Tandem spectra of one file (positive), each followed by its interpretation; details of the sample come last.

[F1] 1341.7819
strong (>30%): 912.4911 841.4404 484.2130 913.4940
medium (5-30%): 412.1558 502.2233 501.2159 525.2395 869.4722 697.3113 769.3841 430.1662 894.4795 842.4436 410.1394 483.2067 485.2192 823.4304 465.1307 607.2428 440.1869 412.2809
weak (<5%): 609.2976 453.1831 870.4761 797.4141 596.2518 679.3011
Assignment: No annotation. RT = 9.1 min

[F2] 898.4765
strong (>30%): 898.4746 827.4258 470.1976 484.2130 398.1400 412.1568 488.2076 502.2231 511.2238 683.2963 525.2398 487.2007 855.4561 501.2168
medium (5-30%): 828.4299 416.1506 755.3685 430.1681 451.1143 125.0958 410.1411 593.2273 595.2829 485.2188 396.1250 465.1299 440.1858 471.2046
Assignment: No confident match or formula. RT = 9.2 min

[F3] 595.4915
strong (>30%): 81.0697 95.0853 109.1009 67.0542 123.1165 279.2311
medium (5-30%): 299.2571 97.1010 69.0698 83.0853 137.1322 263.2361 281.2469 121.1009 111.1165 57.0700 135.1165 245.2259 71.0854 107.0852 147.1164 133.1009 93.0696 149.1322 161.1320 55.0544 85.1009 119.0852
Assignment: Best ion formula, uncertain: C36H67O6+. RT = 9.2 min.
Peaks: m/z 55.0544 C4H7+ | m/z 57.0700 C4H9+ | m/z 67.0542 C5H7+ | m/z 69.0698 C5H9+ | m/z 71.0854 C5H11+ | m/z 81.0697 C6H9+ | m/z 83.0853 C6H11+ | m/z 85.1009 C6H13+ | m/z 93.0696 C7H9+ | m/z 95.0853 C7H11+ | m/z 97.1010 C7H13+ | m/z 107.0852 C8H11+ | m/z 109.1009 C8H13+ | m/z 111.1165 C8H15+ | m/z 119.0852 C9H11+ | m/z 121.1009 C9H13+ | m/z 123.1165 C9H15+ | m/z 133.1009 C10H13+ | m/z 135.1165 C10H15+ | m/z 137.1322 C10H17+ | m/z 147.1164 C11H15+ | m/z 149.1322 C11H17+ | m/z 161.1320 C12H17+ | m/z 245.2259 C18H29+ | m/z 263.2361 C18H31O+ | m/z 279.2311 C18H31O2+ | m/z 281.2469 C18H33O2+ | m/z 299.2571 C18H35O3+

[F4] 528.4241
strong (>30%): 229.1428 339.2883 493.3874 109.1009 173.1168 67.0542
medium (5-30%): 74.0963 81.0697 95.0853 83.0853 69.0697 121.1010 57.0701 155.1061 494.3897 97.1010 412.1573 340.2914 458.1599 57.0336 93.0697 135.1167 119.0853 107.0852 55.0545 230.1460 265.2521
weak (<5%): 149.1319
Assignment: Ion C30H58NO6+, likely [M+NH4]+ of C30H54O6; structure open. Class: Glycerolipids. RT = 9.2 min.
Peaks: m/z 55.0545 C4H7+ | m/z 57.0336 C3H5O+ | m/z 57.0701 C4H9+ | m/z 67.0542 C5H7+ | m/z 69.0697 C5H9+ | m/z 81.0697 C6H9+ | m/z 83.0853 C6H11+ | m/z 93.0697 C7H9+ | m/z 95.0853 C7H11+ | m/z 97.1010 C7H13+ | m/z 107.0852 C8H11+ | m/z 109.1009 C8H13+ | m/z 119.0853 C9H11+ | m/z 121.1010 C9H13+ | m/z 135.1167 C10H15+ | m/z 149.1319 C11H17+ | m/z 155.1061 C9H15O2+ | m/z 173.1168 C9H17O3+ | m/z 229.1428 C12H21O4+ | m/z 265.2521 C18H33O+ | m/z 339.2883 C21H39O3+ | m/z 493.3874 C30H53O5+ (loss of H2O + NH3)

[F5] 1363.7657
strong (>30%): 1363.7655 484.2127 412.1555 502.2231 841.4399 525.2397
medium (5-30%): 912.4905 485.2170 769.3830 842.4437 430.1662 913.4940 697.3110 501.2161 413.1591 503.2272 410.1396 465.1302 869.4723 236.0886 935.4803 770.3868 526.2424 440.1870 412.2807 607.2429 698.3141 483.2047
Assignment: No annotation. RT = 9.2 min

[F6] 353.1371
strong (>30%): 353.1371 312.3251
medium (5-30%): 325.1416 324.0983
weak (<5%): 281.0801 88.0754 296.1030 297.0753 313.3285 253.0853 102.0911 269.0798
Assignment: Unassigned. RT = 9.2 min

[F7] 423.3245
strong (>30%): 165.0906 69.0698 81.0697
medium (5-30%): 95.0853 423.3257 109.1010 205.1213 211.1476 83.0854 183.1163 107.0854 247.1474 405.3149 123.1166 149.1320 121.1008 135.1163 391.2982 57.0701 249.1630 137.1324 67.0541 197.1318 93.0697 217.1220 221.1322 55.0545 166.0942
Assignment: Best ion formula, uncertain: C29H43O2+. RT = 9.3 min.
Peaks: m/z 55.0545 C4H7+ | m/z 57.0701 C4H9+ | m/z 67.0541 C5H7+ | m/z 69.0698 C5H9+ | m/z 81.0697 C6H9+ | m/z 83.0854 C6H11+ | m/z 93.0697 C7H9+ | m/z 95.0853 C7H11+ | m/z 107.0854 C8H11+ | m/z 109.1010 C8H13+ | m/z 121.1008 C9H13+ | m/z 123.1166 C9H15+ | m/z 135.1163 C10H15+ | m/z 137.1324 C10H17+ | m/z 149.1320 C11H17+ | m/z 165.0906 C10H13O2+ | m/z 183.1163 C14H15+ | m/z 197.1318 C15H17+ | m/z 205.1213 C13H17O2+ | m/z 211.1476 C16H19+ | m/z 217.1220 C14H17O2+ | m/z 221.1322 C17H17+ | m/z 249.1630 C19H21+ | m/z 391.2982 C28H39O+ (loss of CH4O) | m/z 405.3149 C29H41O+ (loss of H2O) | m/z 423.3257 C29H43O2+ (precursor)
Structure candidates, most likely first: CC(C)=CCCC(C)=CC=CC(C)=CCCC1(C)CCc2c(C)c(O)c(C)c(C)c2O1 as [M+H]+: 13% | Vatiquinone, CC(C)=CCCC(C)=CCCC(C)=CCCC(C)(O)CCC1=C(C)C(=O)C(C)=C(C)C1=O as [M+H-H2O]+: 7% | not listed: 80%

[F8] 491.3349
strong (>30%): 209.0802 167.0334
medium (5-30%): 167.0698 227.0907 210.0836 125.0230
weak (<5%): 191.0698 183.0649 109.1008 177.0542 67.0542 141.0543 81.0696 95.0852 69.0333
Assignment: Ion formula C29H47O6+; adduct and structure open. RT = 9.3 min.
Peaks: m/z 109.1008 C8H13+ | m/z 125.0230 C6H5O3+ | m/z 167.0334 C8H7O4+ | m/z 167.0698 C9H11O3+ | m/z 183.0649 C9H11O4+ | m/z 191.0698 C11H11O3+ | m/z 209.0802 C11H13O4+ | m/z 227.0907 C11H15O5+

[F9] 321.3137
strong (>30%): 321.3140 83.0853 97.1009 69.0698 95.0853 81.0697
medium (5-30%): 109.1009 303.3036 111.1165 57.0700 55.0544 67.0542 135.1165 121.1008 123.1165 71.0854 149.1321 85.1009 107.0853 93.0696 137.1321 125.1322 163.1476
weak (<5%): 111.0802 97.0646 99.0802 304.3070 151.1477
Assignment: Ion formula C22H41O+; adduct and structure open. Class: Fatty Acyls. RT = 9.3 min.
Peaks: m/z 55.0544 C4H7+ | m/z 57.0700 C4H9+ | m/z 67.0542 C5H7+ | m/z 69.0698 C5H9+ | m/z 71.0854 C5H11+ | m/z 81.0697 C6H9+ | m/z 83.0853 C6H11+ | m/z 85.1009 C6H13+ | m/z 93.0696 C7H9+ | m/z 95.0853 C7H11+ | m/z 97.0646 C6H9O+ | m/z 97.1009 C7H13+ | m/z 99.0802 C6H11O+ | m/z 107.0853 C8H11+ | m/z 109.1009 C8H13+ | m/z 111.0802 C7H11O+ | m/z 111.1165 C8H15+ | m/z 121.1008 C9H13+ | m/z 123.1165 C9H15+ | m/z 125.1322 C9H17+ | m/z 135.1165 C10H15+ | m/z 137.1321 C10H17+ | m/z 149.1321 C11H17+ | m/z 151.1477 C11H19+ | m/z 163.1476 C12H19+ | m/z 303.3036 C22H39+ (loss of H2O) | m/z 321.3140 C22H41O+ (precursor)

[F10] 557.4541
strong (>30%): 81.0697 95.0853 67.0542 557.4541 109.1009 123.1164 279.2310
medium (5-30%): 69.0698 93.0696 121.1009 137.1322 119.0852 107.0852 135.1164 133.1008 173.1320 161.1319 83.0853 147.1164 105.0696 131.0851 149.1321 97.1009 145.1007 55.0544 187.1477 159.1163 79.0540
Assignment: Ion formula C36H61O4+; adduct and structure open. Class: Fatty Acyls. RT = 9.3 min.
Peaks: m/z 55.0544 C4H7+ | m/z 67.0542 C5H7+ | m/z 69.0698 C5H9+ | m/z 79.0540 C6H7+ | m/z 81.0697 C6H9+ | m/z 83.0853 C6H11+ | m/z 93.0696 C7H9+ | m/z 95.0853 C7H11+ | m/z 97.1009 C7H13+ | m/z 105.0696 C8H9+ | m/z 107.0852 C8H11+ | m/z 109.1009 C8H13+ | m/z 119.0852 C9H11+ | m/z 121.1009 C9H13+ | m/z 123.1164 C9H15+ | m/z 131.0851 C10H11+ | m/z 133.1008 C10H13+ | m/z 135.1164 C10H15+ | m/z 137.1322 C10H17+ | m/z 145.1007 C11H13+ | m/z 147.1164 C11H15+ | m/z 149.1321 C11H17+ | m/z 159.1163 C12H15+ | m/z 161.1319 C12H17+ | m/z 173.1320 C13H17+ | m/z 187.1477 C14H19+ | m/z 279.2310 C18H31O2+ | m/z 557.4541 C36H61O4+ (precursor)

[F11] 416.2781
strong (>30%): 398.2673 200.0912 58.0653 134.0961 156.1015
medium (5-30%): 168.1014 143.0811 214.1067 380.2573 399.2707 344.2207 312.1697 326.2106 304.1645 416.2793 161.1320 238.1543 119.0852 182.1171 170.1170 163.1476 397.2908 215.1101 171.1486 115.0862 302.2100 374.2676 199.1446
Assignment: Ion C25H38NO4+, likely [M+H]+ of C25H37NO4; structure open. RT = 9.4 min.
Peaks: m/z 58.0653 C3H8N+ | m/z 119.0852 C9H11+ | m/z 134.0961 C9H12N+ | m/z 156.1015 C8H14NO2+ | m/z 161.1320 C12H17+ | m/z 163.1476 C12H19+ | m/z 168.1014 C9H14NO2+ | m/z 170.1170 C9H16NO2+ | m/z 182.1171 C10H16NO2+ | m/z 200.0912 C9H14NO4+ | m/z 214.1067 C10H16NO4+ | m/z 302.2100 C19H28NO2+ | m/z 326.2106 C21H28NO2+ (loss of C4H10O2) | m/z 344.2207 C21H30NO3+ (loss of C4H8O) | m/z 374.2676 C23H36NO3+ (loss of C2H2O) | m/z 380.2573 C25H34NO2+ (loss of 2 H2O) | m/z 398.2673 C25H36NO3+ (loss of H2O) | m/z 416.2793 C25H38NO4+ (precursor)
Structure candidates for C25H37NO4 [M+H]+, most likely first: CC1CC(C)C2C(C=CC(C3(C)OC3C)C2C(=O)C2=C(O)C(C(C)C)N(C)C2=O)C1: 27% | not listed: 73%

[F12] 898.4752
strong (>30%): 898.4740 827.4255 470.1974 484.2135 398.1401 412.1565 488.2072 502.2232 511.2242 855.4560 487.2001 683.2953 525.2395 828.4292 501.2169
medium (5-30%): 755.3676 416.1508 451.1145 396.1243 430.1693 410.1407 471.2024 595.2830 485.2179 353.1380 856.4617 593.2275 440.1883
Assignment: Unassigned. RT = 9.4 min

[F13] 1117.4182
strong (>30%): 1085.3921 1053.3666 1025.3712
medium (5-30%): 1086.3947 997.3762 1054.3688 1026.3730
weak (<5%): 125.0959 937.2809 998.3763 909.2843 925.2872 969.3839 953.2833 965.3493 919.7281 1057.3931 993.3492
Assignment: Not annotated. RT = 9.4 min

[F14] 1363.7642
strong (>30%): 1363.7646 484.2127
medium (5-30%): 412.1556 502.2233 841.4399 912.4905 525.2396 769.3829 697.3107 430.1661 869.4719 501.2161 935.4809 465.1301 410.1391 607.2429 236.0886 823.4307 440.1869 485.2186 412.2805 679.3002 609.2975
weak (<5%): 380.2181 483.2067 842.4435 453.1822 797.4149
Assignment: Unassigned. RT = 9.4 min

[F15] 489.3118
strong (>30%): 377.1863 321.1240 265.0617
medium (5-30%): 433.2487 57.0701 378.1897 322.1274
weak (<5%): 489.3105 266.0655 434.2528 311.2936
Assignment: Ion C29H46O4P+, likely [M+H]+ of C29H45O4P; structure open. RT = 9.4 min.
Peaks: m/z 57.0701 C4H9+ | m/z 265.0617 C13H14O4P+ | m/z 321.1240 C17H22O4P+ | m/z 377.1863 C21H30O4P+ | m/z 433.2487 C25H38O4P+ (loss of C4H8) | m/z 489.3105 C29H46O4P+ (precursor)
Structure candidates for C29H45O4P [M+H]+, most likely first: bis(2,4-ditert-butylphenyl) methyl phosphate, COP(=O)(Oc1ccc(C(C)(C)C)cc1C(C)(C)C)Oc1ccc(C(C)(C)C)cc1C(C)(C)C: 30% | Cc1cc(C(C)(C)C)c(OP(=O)(O)Oc2ccc(C(C)(C)C)cc2C(C)(C)C)c(C(C)(C)C)c1 (in silico): 8% | not listed: 62%

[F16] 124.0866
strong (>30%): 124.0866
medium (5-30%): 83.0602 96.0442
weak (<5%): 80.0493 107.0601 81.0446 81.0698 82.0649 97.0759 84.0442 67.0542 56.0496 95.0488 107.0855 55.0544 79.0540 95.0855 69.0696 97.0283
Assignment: Ion formula C6H10N3+; adduct and structure open. RT = 9.4 min.
Peaks: m/z 55.0544 C4H7+ (loss of C2H3N3) | m/z 56.0496 C3H6N+ (loss of C3H4N2) | m/z 67.0542 C5H7+ (loss of CH3N3) | m/z 69.0696 C5H9+ (loss of CHN3) | m/z 80.0493 C5H6N+ (loss of CH4N2) | m/z 81.0446 C4H5N2+ (loss of C2H5N) | m/z 82.0649 C5H8N+ (loss of CH2N2) | m/z 83.0602 C4H7N2+ (loss of C2H3N) | m/z 97.0759 C5H9N2+ (loss of HCN) | m/z 107.0601 C6H7N2+ (loss of NH3) | m/z 124.0866 C6H10N3+ (precursor)

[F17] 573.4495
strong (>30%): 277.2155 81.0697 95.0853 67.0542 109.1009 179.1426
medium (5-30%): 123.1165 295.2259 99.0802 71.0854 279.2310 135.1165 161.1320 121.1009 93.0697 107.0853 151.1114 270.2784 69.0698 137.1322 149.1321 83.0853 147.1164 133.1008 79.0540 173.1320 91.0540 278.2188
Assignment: Best ion formula, uncertain: C36H61O5+. RT = 9.5 min.
Peaks: m/z 67.0542 C5H7+ | m/z 69.0698 C5H9+ | m/z 71.0854 C5H11+ | m/z 79.0540 C6H7+ | m/z 81.0697 C6H9+ | m/z 83.0853 C6H11+ | m/z 91.0540 C7H7+ | m/z 93.0697 C7H9+ | m/z 95.0853 C7H11+ | m/z 99.0802 C6H11O+ | m/z 107.0853 C8H11+ | m/z 109.1009 C8H13+ | m/z 121.1009 C9H13+ | m/z 123.1165 C9H15+ | m/z 133.1008 C10H13+ | m/z 135.1165 C10H15+ | m/z 137.1322 C10H17+ | m/z 147.1164 C11H15+ | m/z 149.1321 C11H17+ | m/z 151.1114 C10H15O+ | m/z 161.1320 C12H17+ | m/z 173.1320 C13H17+ | m/z 179.1426 C12H19O+ | m/z 277.2155 C18H29O2+ | m/z 279.2310 C18H31O2+ | m/z 295.2259 C18H31O3+

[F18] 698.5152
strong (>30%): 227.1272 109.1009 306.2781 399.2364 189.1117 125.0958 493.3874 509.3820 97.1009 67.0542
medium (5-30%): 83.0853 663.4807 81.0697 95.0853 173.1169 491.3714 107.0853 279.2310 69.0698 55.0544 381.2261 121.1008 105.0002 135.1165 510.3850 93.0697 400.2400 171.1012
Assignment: Ion formula C39H72NO9+; adduct and structure open. RT = 9.5 min.
Peaks: m/z 55.0544 C4H7+ | m/z 67.0542 C5H7+ | m/z 69.0698 C5H9+ | m/z 81.0697 C6H9+ | m/z 83.0853 C6H11+ | m/z 93.0697 C7H9+ | m/z 95.0853 C7H11+ | m/z 97.1009 C7H13+ | m/z 107.0853 C8H11+ | m/z 109.1009 C8H13+ | m/z 121.1008 C9H13+ | m/z 125.0958 C8H13O+ | m/z 135.1165 C10H15+ | m/z 171.1012 C9H15O3+ | m/z 173.1169 C9H17O3+ | m/z 189.1117 C9H17O4+ | m/z 227.1272 C12H19O4+ | m/z 279.2310 C18H31O2+ | m/z 306.2781 C20H36NO+ | m/z 381.2261 C21H33O6+ | m/z 399.2364 C21H35O7+ | m/z 491.3714 C30H51O5+ | m/z 493.3874 C30H53O5+ | m/z 509.3820 C30H53O6+ | m/z 663.4807 C39H67O8+ (loss of H2O + NH3)

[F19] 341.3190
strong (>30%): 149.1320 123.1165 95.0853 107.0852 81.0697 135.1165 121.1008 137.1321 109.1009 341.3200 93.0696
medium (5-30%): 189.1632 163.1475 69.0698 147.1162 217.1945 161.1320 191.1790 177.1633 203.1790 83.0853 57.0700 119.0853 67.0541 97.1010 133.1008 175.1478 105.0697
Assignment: Ion formula C25H41+; adduct and structure open. RT = 9.5 min.
Peaks: m/z 57.0700 C4H9+ | m/z 67.0541 C5H7+ | m/z 69.0698 C5H9+ | m/z 81.0697 C6H9+ | m/z 83.0853 C6H11+ | m/z 93.0696 C7H9+ | m/z 95.0853 C7H11+ | m/z 97.1010 C7H13+ | m/z 105.0697 C8H9+ | m/z 107.0852 C8H11+ | m/z 109.1009 C8H13+ | m/z 119.0853 C9H11+ | m/z 121.1008 C9H13+ | m/z 123.1165 C9H15+ | m/z 133.1008 C10H13+ | m/z 135.1165 C10H15+ | m/z 137.1321 C10H17+ | m/z 147.1162 C11H15+ | m/z 149.1320 C11H17+ | m/z 161.1320 C12H17+ | m/z 163.1475 C12H19+ | m/z 175.1478 C13H19+ | m/z 177.1633 C13H21+ | m/z 189.1632 C14H21+ | m/z 191.1790 C14H23+ | m/z 203.1790 C15H23+ | m/z 217.1945 C16H25+ | m/z 341.3200 C25H41+ (precursor)

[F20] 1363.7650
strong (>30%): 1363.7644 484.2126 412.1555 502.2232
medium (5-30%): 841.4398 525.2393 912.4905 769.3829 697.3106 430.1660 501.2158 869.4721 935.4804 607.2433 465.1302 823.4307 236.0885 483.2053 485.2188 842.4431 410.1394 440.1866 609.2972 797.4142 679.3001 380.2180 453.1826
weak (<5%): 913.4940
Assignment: No confident match or formula. RT = 9.6 min

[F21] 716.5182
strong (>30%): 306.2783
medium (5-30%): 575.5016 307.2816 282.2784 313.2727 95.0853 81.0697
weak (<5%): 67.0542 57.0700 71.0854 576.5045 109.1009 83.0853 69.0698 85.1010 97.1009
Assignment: [M+H]+ of PE 34:2, C39H74NO8P. RT = 9.6 min.
Peaks: m/z 57.0700 C4H9+ | m/z 67.0542 C5H7+ | m/z 71.0854 C5H11+ | m/z 81.0697 C6H9+ | m/z 95.0853 C7H11+ | m/z 282.2784 C18H36NO+ | m/z 306.2783 C20H36NO+ | m/z 313.2727 C19H37O3+ | m/z 575.5016 C37H67O4+

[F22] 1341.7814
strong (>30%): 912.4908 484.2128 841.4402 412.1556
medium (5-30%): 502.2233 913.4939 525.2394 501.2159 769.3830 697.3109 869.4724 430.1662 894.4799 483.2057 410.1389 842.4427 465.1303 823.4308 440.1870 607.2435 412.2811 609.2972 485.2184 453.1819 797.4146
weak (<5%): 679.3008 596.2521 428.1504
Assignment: No confident match or formula. RT = 9.6 min

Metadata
Organism: Alternaria
Mass spectrometer: Q Exactive
Study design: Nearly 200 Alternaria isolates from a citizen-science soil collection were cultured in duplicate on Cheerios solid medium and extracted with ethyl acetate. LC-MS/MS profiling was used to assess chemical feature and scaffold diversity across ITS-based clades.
Sample: method: C18 reverse phase, positive ESI, Q Exactive; time: 3 weeks; extract: ethyl acetate; material: fungal culture extract
Study: Chemical and Genetic Fungal Diversity
Accession: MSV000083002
